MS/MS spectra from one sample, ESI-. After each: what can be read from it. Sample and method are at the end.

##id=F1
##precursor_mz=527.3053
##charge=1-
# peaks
79.9572 [2] | 80.9649 [1] | 311.2956 [43] (C20H39O2-) | 447.3481 [1] | 527.3049 [100] (precursor)
Call: Likely formula C28H48O7S ([M-H]-, ion C28H47O7S-). RT 8.0 min. CE 30.

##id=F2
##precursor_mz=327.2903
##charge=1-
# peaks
82.9006 [2] | 146.9382 [5] | 281.2487 [24] (C18H33O2- loss of C2H6O) | 281.2849 [100] (C19H37O- loss of CH2O2) | 281.3118 [3] | 325.0587 [3]
327.2903 [95] (precursor)
Call: Ion formula C20H39O3-; adduct and structure open. Likely class: Fatty Acyls. RT 8.3 min. CE 30.

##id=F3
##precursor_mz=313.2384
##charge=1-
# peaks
75.0084 [22] (C2H3O3-) | 129.0919 [23] (C7H13O2-) | 171.1028 [18] (C9H15O3-) | 183.1388 [40] (C11H19O2-) | 195.1391 [9] (C12H19O2-) | 201.1133 [51] (C10H17O4-)
255.2326 [16] (C16H31O2- loss of C2H2O2) | 277.2167 [18] (C18H29O2- loss of 2 H2O) | 295.2280 [20] (C18H31O3- loss of H2O) | 313.2385 [100] (precursor)
Call: Ion formula C18H33O4-; adduct and structure open. Likely class: Fatty Acyls. May be an in-source fragment. RT 8.1 min. CE 30.

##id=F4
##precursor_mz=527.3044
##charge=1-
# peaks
79.9572 [2] | 80.9650 [1] | 311.2956 [47] (C20H39O2-) | 447.3479 [2] | 527.3048 [100] (precursor)
Call: Likely formula C28H48O7S ([M-H]-, ion C28H47O7S-). RT 7.7 min. CE 30.

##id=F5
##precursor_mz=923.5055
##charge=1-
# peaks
78.9589 [4] (O3P-) | 152.9957 [100] (C3H6O5P-) | 171.0058 [4] | 279.2329 [11] (C18H31O2-) | 433.2360 [24] | 489.2610 [2]
923.5063 [2] (precursor)
Call: DLCL 36:4, CCCCCC=CC=CCCCCCCCCC(=O)OCC(O)COP(=O)(O)OCC(O)COP(=O)(O)OCC(O)COC(=O)CCCCCCCCC=CC=CCCCCC or a close isomer (C45H82O15P2, [M-H]-). Likely class: Glycerophospholipids. RT 8.1 min. CE 30.
Ranked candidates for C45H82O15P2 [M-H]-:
DLCL 36:4, CCCCCC=CC=CCCCCCCCCC(=O)OCC(O)COP(=O)(O)OCC(O)COP(=O)(O)OCC(O)COC(=O)CCCCCCCCC=CC=CCCCCC (0.42)
none of these (0.58)

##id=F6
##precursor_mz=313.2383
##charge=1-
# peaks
75.0084 [15] (C2H3O3-) | 126.9046 [14] | 129.0918 [24] (C7H13O2-) | 171.1021 [16] (C9H15O3-) | 183.1390 [50] (C11H19O2-) | 201.1134 [60] (C10H17O4-)
255.2328 [18] (C16H31O2- loss of C2H2O2) | 277.2171 [15] (C18H29O2- loss of 2 H2O) | 295.2275 [25] (C18H31O3- loss of H2O) | 313.2385 [100] (precursor)
Call: Ion formula C18H33O4-; adduct and structure open. Likely class: Fatty Acyls. RT 8.3 min. CE 30.

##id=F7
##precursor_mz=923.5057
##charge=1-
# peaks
78.9589 [4] (O3P-) | 152.9957 [100] (C3H6O5P-) | 171.0064 [6] (C3H8O6P-) | 279.2330 [13] (C18H31O2-) | 433.2362 [22] | 489.2620 [3]
923.5026 [3] (precursor)
Call: [M-H]- of *OCC(O)COP(=O)(O)OCC(O)COP(=O)(O)OCC(O)CO* with * = 2 chains, 36:4 in total, C45H82O15P2; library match, given at the level the spectrum supports. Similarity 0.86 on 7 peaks. RT 7.9 min. CE 30.

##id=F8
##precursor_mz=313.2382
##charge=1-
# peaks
75.0085 [15] (C2H3O3-) | 129.0918 [24] (C7H13O2-) | 171.1022 [11] (C9H15O3-) | 183.1390 [45] (C11H19O2-) | 201.1132 [67] (C10H17O4-) | 255.2324 [13] (C16H31O2- loss of C2H2O2)
267.2698 [14] | 277.2164 [14] (C18H29O2- loss of 2 H2O) | 295.2276 [27] (C18H31O3- loss of H2O) | 313.2384 [100] (precursor)
Call: Ion formula C18H33O4-; adduct and structure open. Likely class: Fatty Acyls. RT 7.5 min. CE 30.

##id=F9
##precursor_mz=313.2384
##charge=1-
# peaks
75.0086 [16] (C2H3O3-) | 126.9048 [11] | 129.0922 [23] (C7H13O2-) | 171.1028 [11] (C9H15O3-) | 183.1390 [32] (C11H19O2-) | 201.1131 [67] (C10H17O4-)
255.2337 [13] (C16H31O2- loss of C2H2O2) | 277.2184 [17] (C18H29O2- loss of 2 H2O) | 295.2267 [30] (C18H31O3- loss of H2O) | 313.2381 [100] (precursor)
Call: Ion formula C18H33O4-; adduct and structure open. Likely class: Fatty Acyls. RT 8.2 min. CE 30.

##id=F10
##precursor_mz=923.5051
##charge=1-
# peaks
78.9589 [5] (O3P-) | 152.9957 [100] (C3H6O5P-) | 171.0062 [7] (C3H8O6P-) | 279.2329 [13] (C18H31O2-) | 433.2363 [19] | 489.2647 [2]
569.2307 [3]
Call: Level 3: C45H82O15P2 | [M-H]- | *OCC(O)COP(=O)(O)OCC(O)COP(=O)(O)OCC(O)CO* with * = 2 chains, 36:4 in total or isomer. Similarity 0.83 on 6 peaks. RT 7.7 min. CE 30.

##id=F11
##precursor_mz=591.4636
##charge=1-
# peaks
171.1024 [10] (C9H15O3-) | 211.1337 [8] (C12H19O3-) | 279.2328 [84] (C18H31O2-) | 293.2124 [27] (C18H29O3-) | 295.2285 [6] (C18H31O3-) | 297.2440 [8] (C18H33O3-)
311.2228 [100] (C18H31O4-) | 329.2334 [8] (C18H33O5-) | 493.3360 [11] | 591.4609 [30] (precursor)
Call: Ion formula C36H63O6-; adduct and structure open. Likely class: Fatty Acyls. RT 8.0 min. CE 30.

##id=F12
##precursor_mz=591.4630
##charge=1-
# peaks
171.1026 [15] (C9H15O3-) | 277.2166 [15] (C18H29O2-) | 279.2329 [76] (C18H31O2-) | 293.2114 [42] (C18H29O3-) | 295.2274 [41] (C18H31O3-) | 297.2422 [18] (C18H33O3-)
311.2231 [100] (C18H31O4-) | 313.2386 [35] (C18H33O4-) | 493.3377 [20] | 591.4634 [75] (precursor)
Call: Ion formula C36H63O6-; adduct and structure open. RT 7.7 min. CE 30.

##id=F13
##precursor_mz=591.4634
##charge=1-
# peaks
171.1025 [6] (C9H15O3-) | 211.1342 [5] (C12H19O3-) | 279.2330 [46] (C18H31O2-) | 293.2121 [20] (C18H29O3-) | 295.2266 [3] | 297.2436 [5] (C18H33O3-)
311.2227 [100] (C18H31O4-) | 329.2334 [6] (C18H33O5-) | 493.3352 [6] | 591.4615 [20] (precursor)
Call: Ion formula C36H63O6-; adduct and structure open. Likely class: Fatty Acyls. RT 8.1 min. CE 30.

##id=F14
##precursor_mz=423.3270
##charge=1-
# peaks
75.9348 [2] | 96.0889 [2] | 152.1353 [2] | 205.1597 [30] (C14H21O-) | 334.9552 [2] | 336.1948 [2]
342.4110 [2] | 356.6662 [2] | 405.9194 [2] | 423.3268 [100] (precursor)
Call: Likely formula C29H44O2 ([M-H]-, ion C29H43O2-). Likely class: Benzene and substituted derivatives. RT 8.1 min. CE 30.
Ranked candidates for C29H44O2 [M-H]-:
Antioxidant 702, CC(C)(C)c1cc(Cc2cc(C(C)(C)C)c(O)c(C(C)(C)C)c2)cc(C(C)(C)C)c1O (0.30)
CC(C)(C)c1cc(Cc2cc(C(C)(C)C)cc(C(C)(C)C)c2O)c(O)c(C(C)(C)C)c1 (0.08)
CCCCCCCc1cc(C)cc(Cc2cc(C)cc(CCCCCCC)c2O)c1O (0.06)
none of these (0.56)

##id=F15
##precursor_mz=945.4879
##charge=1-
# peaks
152.9957 [100] | 244.2990 [12] | 250.3029 [12] | 279.2329 [23] (C18H31O2-) | 349.2973 [13] (C19H41O5-) | 449.3209 [11]
591.2114 [38] | 596.2447 [12] | 805.9528 [11] | 945.4898 [35] (precursor)
Call: DLCL 36:4, CCCCCC=CC=CCCCCCCCCC(=O)OCC(O)COP(=O)(O)OCC(O)COP(=O)(O)OCC(O)COC(=O)CCCCCCCCC=CC=CCCCCC or a close isomer (C45H82O15P2, [M+Na-2H]-). Another ion of the same compound would help confirm this. RT 8.0 min. CE 30.

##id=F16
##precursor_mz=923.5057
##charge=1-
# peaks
78.9588 [5] (O3P-) | 90.9399 [3] | 152.9957 [100] (C3H6O5P-) | 171.0062 [8] (C3H8O6P-) | 279.2321 [12] (C18H31O2-) | 293.8392 [3]
406.8119 [2] | 433.2355 [18] | 489.2613 [3] | 733.7193 [3]
Call: Level 3: C45H82O15P2 | [M-H]- | *OCC(O)COP(=O)(O)OCC(O)COP(=O)(O)OCC(O)CO* with * = 2 chains, 36:4 in total or isomer. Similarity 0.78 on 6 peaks. RT 7.6 min. CE 30.

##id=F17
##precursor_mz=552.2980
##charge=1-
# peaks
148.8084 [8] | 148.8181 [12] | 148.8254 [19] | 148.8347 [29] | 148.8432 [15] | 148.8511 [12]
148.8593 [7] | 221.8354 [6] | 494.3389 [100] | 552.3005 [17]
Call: Not annotated. RT 7.9 min. CE 30.

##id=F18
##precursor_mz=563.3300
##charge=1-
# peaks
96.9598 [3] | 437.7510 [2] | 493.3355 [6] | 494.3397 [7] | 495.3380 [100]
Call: No confident match or formula. RT 8.0 min. CE 30.

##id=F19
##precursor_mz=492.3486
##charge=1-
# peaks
78.9589 [13] (O3P-) | 96.9600 [13] | 103.8761 [7] | 140.0119 [20] (C2H7NO4P-) | 146.1483 [7] | 196.0379 [60] (C5H11NO5P-)
295.3007 [32] (C20H39O-) | 378.3293 [8] | 431.2938 [11] (C23H44O5P- loss of C2H7NO) | 492.3482 [100] (precursor)
Call: Ion formula C25H51NO6P-; adduct and structure open. Likely class: Glycerophospholipids. RT 7.9 min. CE 30.

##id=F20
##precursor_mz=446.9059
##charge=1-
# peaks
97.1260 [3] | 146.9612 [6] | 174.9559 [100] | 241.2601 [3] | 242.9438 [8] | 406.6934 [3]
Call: No confident match or formula. RT 8.2 min. CE 30.

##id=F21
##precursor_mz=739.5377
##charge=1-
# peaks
196.9210 [5] | 281.2490 [8] (C18H33O2-) | 284.9430 [5] | 295.2279 [13] (C18H31O3-) | 313.2386 [8] (C18H33O4-) | 457.2808 [100] (C24H41O8-)
459.2964 [9] (C24H43O8-) | 475.2905 [59] (C24H43O9-) | 493.3365 [5] (C25H49O9-) | 739.5375 [16] (precursor)
Call: Likely formula C42H76O10 ([M-H]-, ion C42H75O10-). RT 8.2 min. CE 30.

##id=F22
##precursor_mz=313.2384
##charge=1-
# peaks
75.0084 [15] (C2H3O3-) | 126.9051 [8] | 129.0920 [20] (C7H13O2-) | 183.1389 [44] (C11H19O2-) | 201.1131 [59] (C10H17O4-) | 255.2325 [20] (C16H31O2- loss of C2H2O2)
267.2696 [10] | 277.2173 [11] (C18H29O2- loss of 2 H2O) | 295.2280 [19] (C18H31O3- loss of H2O) | 313.2385 [100] (precursor)
Call: Ion formula C18H33O4-; adduct and structure open. Likely class: Fatty Acyls. RT 7.8 min. CE 30.

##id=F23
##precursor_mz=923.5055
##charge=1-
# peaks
78.9589 [7] (O3P-) | 152.9957 [100] (C3H6O5P-) | 171.0064 [6] (C3H8O6P-) | 279.2331 [12] (C18H31O2-) | 433.2357 [20] | 489.2639 [3]
Call: Level 3: C45H82O15P2 | [M-H]- | *OCC(O)COP(=O)(O)OCC(O)COP(=O)(O)OCC(O)CO* with * = 2 chains, 36:4 in total or isomer. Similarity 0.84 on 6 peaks. RT 8.2 min. CE 30.

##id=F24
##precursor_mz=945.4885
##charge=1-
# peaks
100.8904 [11] | 137.0279 [11] | 152.9957 [100] | 215.9026 [12] | 279.2336 [27] (C18H31O2-) | 486.1656 [14]
591.2112 [37] | 703.5702 [13] | 863.9602 [13] | 945.4905 [27] (precursor)
Call: DLCL 36:4, CCCCCC=CC=CCCCCCCCCC(=O)OCC(O)COP(=O)(O)OCC(O)COP(=O)(O)OCC(O)COC(=O)CCCCCCCCC=CC=CCCCCC or a close isomer (C45H82O15P2, [M+Na-2H]-). Likely class: Glycerophospholipids. Another ion of the same compound would help confirm this. RT 7.8 min. CE 30.

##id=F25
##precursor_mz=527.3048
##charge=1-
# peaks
79.9571 [3] | 80.9649 [1] | 102.9565 [2] | 112.9852 [1] | 254.9164 [1] | 311.2955 [41] (C20H39O2-)
344.8953 [1] | 447.3476 [1] | 527.3046 [100] (precursor)
Call: Likely formula C28H48O7S ([M-H]-, ion C28H47O7S-). RT 8.3 min. CE 30.

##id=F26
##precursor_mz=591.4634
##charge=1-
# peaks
171.1023 [13] (C9H15O3-) | 279.2330 [82] (C18H31O2-) | 293.2120 [32] (C18H29O3-) | 295.2274 [18] (C18H31O3-) | 297.2431 [18] (C18H33O3-) | 311.2227 [100] (C18H31O4-)
313.2384 [15] (C18H33O4-) | 329.2334 [10] (C18H33O5-) | 493.3362 [39] | 591.4614 [42] (precursor)
Call: Ion formula C36H63O6-; adduct and structure open. Likely class: Fatty Acyls. RT 7.8 min. CE 30.

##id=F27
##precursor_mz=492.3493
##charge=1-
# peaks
78.9587 [13] (O3P-) | 96.9598 [12] | 140.0116 [29] (C2H7NO4P-) | 195.8178 [5] | 196.0380 [76] (C5H11NO5P-) | 295.3005 [29] (C20H39O-)
431.2928 [11] (C23H44O5P- loss of C2H7NO) | 461.9963 [5] | 472.9782 [5] | 492.3474 [100] (precursor)
Call: Ion formula C25H51NO6P-; adduct and structure open. Likely class: Glycerophospholipids. RT 7.8 min. CE 30.

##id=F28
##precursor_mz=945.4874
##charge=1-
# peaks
152.9957 [100] | 219.2722 [12] | 279.2327 [33] (C18H31O2-) | 407.4979 [16] | 415.2269 [11] | 591.2106 [57]
652.8077 [12] | 733.3291 [12] | 916.4908 [12] | 945.4891 [43] (precursor)
Call: DLCL 36:4, CCCCCC=CC=CCCCCCCCCC(=O)OCC(O)COP(=O)(O)OCC(O)COP(=O)(O)OCC(O)COC(=O)CCCCCCCCC=CC=CCCCCC or a close isomer (C45H82O15P2, [M+Na-2H]-). Another ion of the same compound would help confirm this. RT 8.2 min. CE 30.

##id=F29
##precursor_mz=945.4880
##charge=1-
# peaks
90.0667 [8] | 94.9388 [8] | 152.9955 [100] | 246.0074 [10] | 279.2328 [35] (C18H31O2-) | 313.2779 [8]
328.9803 [10] | 591.2112 [45] | 663.9291 [10] | 945.4861 [34] (precursor)
Call: DLCL 36:4, CCCCCC=CC=CCCCCCCCCC(=O)OCC(O)COP(=O)(O)OCC(O)COP(=O)(O)OCC(O)COC(=O)CCCCCCCCC=CC=CCCCCC or a close isomer (C45H82O15P2, [M+Na-2H]-). Likely class: Glycerophospholipids. Another ion of the same compound would help confirm this. RT 7.9 min. CE 30.

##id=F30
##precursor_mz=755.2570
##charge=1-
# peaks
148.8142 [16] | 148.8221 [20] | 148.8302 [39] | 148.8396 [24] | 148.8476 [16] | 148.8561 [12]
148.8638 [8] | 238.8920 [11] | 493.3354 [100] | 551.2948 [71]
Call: No annotation. RT 8.1 min. CE 30.

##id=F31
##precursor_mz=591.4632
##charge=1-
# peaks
129.0918 [4] (C7H13O2-) | 171.1025 [4] (C9H15O3-) | 211.1339 [19] (C12H19O3-) | 279.2329 [77] (C18H31O2-) | 281.2491 [4] (C18H33O2-) | 293.2124 [12] (C18H29O3-)
309.2071 [5] (C18H29O4-) | 311.2227 [100] (C18H31O4-) | 329.2338 [9] (C18H33O5-) | 591.4634 [26] (precursor)
Call: Ion formula C36H63O6-; adduct and structure open. Likely class: Fatty Acyls. RT 8.2 min. CE 30.

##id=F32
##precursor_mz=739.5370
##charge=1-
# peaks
281.2485 [19] (C18H33O2-) | 295.2277 [25] (C18H31O3-) | 313.2379 [26] (C18H33O4-) | 349.2726 [6] (C22H37O3-) | 457.2802 [100] (C24H41O8-) | 459.2951 [8] (C24H43O8-)
462.8739 [6] | 475.2912 [97] (C24H43O9-) | 618.1993 [6] | 739.5360 [22] (precursor)
Call: Likely formula C42H76O10 ([M-H]-, ion C42H75O10-). RT 8.3 min. CE 30.

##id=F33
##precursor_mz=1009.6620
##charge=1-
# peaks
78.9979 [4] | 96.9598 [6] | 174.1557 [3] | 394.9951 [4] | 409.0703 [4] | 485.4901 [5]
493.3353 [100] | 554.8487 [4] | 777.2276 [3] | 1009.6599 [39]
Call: No annotation. RT 7.7 min. CE 30.

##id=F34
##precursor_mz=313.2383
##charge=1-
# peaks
75.0084 [14] (C2H3O3-) | 129.0917 [19] (C7H13O2-) | 171.1025 [12] (C9H15O3-) | 183.1390 [51] (C11H19O2-) | 201.1133 [61] (C10H17O4-) | 255.2321 [14] (C16H31O2- loss of C2H2O2)
267.2692 [18] | 277.2171 [8] (C18H29O2- loss of 2 H2O) | 295.2281 [29] (C18H31O3- loss of H2O) | 313.2386 [100] (precursor)
Call: Ion formula C18H33O4-; adduct and structure open. Likely class: Fatty Acyls. RT 7.7 min. CE 30.

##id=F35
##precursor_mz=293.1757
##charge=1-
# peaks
89.0242 [2] | 192.1150 [4] | 220.1468 [44] (C14H20O2-•) | 221.1546 [100] (C14H21O2- loss of C3H4O2) | 236.1053 [63] (C13H16O4-•)
Call: Formula only (level 4): ion C17H25O4-; adduct uncertain. RT 7.6 min. CE 30.

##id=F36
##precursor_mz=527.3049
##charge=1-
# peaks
79.9572 [2] | 80.9648 [1] | 311.2956 [44] (C20H39O2-) | 447.3484 [1] | 527.3047 [100] (precursor)
Call: Likely formula C28H48O7S ([M-H]-, ion C28H47O7S-). RT 8.1 min. CE 30.

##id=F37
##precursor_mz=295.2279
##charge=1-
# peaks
100.9332 [8] | 130.9835 [8] | 171.1033 [7] (C9H15O3-) | 195.1389 [9] (C12H19O2-) | 222.1076 [6] | 223.1607 [12]
251.2380 [7] (C17H31O- loss of CO2) | 268.0227 [8] | 277.2170 [32] (C18H29O2- loss of H2O) | 295.2277 [100] (precursor)
Call: Ion formula C18H31O3-; adduct and structure open. Likely class: Fatty Acyls. RT 7.8 min. CE 30.

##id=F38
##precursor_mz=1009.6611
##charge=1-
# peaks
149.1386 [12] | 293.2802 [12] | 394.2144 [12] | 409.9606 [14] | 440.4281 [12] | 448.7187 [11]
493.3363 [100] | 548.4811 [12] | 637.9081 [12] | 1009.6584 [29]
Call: No confident match or formula. RT 8.0 min. CE 30.

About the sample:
Organism: Helicoverpa armigera
Instrument: Thermo Fusion Tribrid Orbitrap
Preparation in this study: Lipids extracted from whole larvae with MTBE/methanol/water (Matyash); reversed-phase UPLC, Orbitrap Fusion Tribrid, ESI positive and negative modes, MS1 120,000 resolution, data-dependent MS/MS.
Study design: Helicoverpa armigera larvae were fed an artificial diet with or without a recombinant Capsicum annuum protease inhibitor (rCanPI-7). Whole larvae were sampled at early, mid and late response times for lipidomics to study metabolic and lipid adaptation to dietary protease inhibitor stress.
Time: late response (48 h)
Material: whole larvae
Treatment: artificial diet (control)
Medium: artificial diet
Method: negative mode
Project: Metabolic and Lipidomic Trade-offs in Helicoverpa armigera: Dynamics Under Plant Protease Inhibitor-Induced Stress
